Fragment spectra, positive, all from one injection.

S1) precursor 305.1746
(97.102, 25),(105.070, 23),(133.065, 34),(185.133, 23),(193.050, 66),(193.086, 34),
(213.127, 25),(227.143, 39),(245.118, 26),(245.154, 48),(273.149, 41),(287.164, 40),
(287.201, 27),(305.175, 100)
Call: Ion formula C18H25O4+; adduct and structure open. Eluted at 585 s.
Peak formulas, by exact mass: 305.175 = C18H25O4+ precursor | 287.164 = C18H23O3+ (H2O lost) | 273.149 = C17H21O3+ (CH4O lost) | 245.154 = C16H21O2+ (C2H4O2 lost) | 245.118 = C15H17O3+ (C3H8O lost) | 227.143 = C16H19O+ (C2H6O3 lost) | 213.127 = C15H17O+ (C3H8O3 lost) | 193.086 = C11H13O3+ (C7H12O lost) | 193.050 = C10H9O4+ (C8H16 lost) | 185.133 = C14H17+ (C4H8O4 lost) | 133.065 = C9H9O+ (C9H16O3 lost) | 105.070 = C8H9+ | 97.102 = C7H13+

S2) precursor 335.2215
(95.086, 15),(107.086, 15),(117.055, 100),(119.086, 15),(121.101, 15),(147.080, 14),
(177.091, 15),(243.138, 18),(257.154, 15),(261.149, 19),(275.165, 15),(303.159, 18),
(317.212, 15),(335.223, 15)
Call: Ion formula C20H31O4+; adduct and structure open. Eluted at 586 s.
Peak formulas, by exact mass: 335.223 = C20H31O4+ precursor | 317.212 = C20H29O3+ (H2O lost) | 275.165 = C17H23O3+ (C3H8O lost) | 261.149 = C16H21O3+ (C4H10O lost) | 257.154 = C17H21O2+ (C3H10O2 lost) | 177.091 = C11H13O2+ (C9H18O2 lost) | 147.080 = C10H11O+ (C10H20O3 lost) | 119.086 = C9H11+ | 117.055 = C5H9O3+ | 107.086 = C8H11+ | 95.086 = C7H11+

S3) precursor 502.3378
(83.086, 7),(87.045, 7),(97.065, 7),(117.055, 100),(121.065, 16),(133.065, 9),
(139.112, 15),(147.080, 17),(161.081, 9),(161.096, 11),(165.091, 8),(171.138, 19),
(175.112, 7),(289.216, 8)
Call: Ion C26H48NO8+, likely [M+NH4]+ of C26H44O8; structure open. Eluted at 586 s.
Peak formulas, by exact mass: 175.112 = C12H15O+ | 171.138 = C10H19O2+ | 165.091 = C10H13O2+ | 161.096 = C11H13O+ | 161.081 = C7H13O4+ | 147.080 = C10H11O+ | 139.112 = C9H15O+ | 133.065 = C9H9O+ | 121.065 = C8H9O+ | 117.055 = C5H9O3+ | 97.065 = C6H9O+ | 87.045 = C4H7O2+ | 83.086 = C6H11+

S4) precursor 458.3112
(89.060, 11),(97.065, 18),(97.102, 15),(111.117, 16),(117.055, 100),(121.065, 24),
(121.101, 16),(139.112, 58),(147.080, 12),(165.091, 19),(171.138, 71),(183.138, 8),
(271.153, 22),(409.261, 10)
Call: Ion C24H44NO7+, likely [M+NH4]+ of C24H40O7; structure open. Eluted at 588 s.
Peak formulas, by exact mass: 271.153 = C14H23O5+ (C10H21NO2 lost) | 183.138 = C11H19O2+ | 171.138 = C10H19O2+ | 165.091 = C10H13O2+ | 147.080 = C10H11O+ | 139.112 = C9H15O+ | 121.065 = C8H9O+ | 117.055 = C5H9O3+ | 111.117 = C8H15+ | 97.102 = C7H13+ | 97.065 = C6H9O+

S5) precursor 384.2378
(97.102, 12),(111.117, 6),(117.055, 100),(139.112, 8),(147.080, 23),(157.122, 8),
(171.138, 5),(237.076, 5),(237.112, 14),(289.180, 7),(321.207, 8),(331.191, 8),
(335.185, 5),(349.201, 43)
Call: Ion C20H34NO6+, likely [M+NH4]+ of C20H30O6; structure open. Eluted at 588 s.
Peak formulas, by exact mass: 349.201 = C20H29O5+ (H2O + NH3 lost) | 335.185 = C19H27O5+ (CH7NO lost) | 331.191 = C20H27O4+ (2 H2O + NH3 lost) | 321.207 = C19H29O4+ (CH5NO2 lost) | 289.180 = C18H25O3+ (C2H9NO3 lost) | 237.112 = C13H17O4+ (C7H17NO2 lost) | 171.138 = C10H19O2+ | 157.122 = C9H17O2+ | 147.080 = C10H11O+ | 139.112 = C9H15O+ | 117.055 = C5H9O3+ | 111.117 = C8H15+ | 97.102 = C7H13+

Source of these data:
Source given for the study: environmental samples
Mass spectrometer: Q Exactive
Preparation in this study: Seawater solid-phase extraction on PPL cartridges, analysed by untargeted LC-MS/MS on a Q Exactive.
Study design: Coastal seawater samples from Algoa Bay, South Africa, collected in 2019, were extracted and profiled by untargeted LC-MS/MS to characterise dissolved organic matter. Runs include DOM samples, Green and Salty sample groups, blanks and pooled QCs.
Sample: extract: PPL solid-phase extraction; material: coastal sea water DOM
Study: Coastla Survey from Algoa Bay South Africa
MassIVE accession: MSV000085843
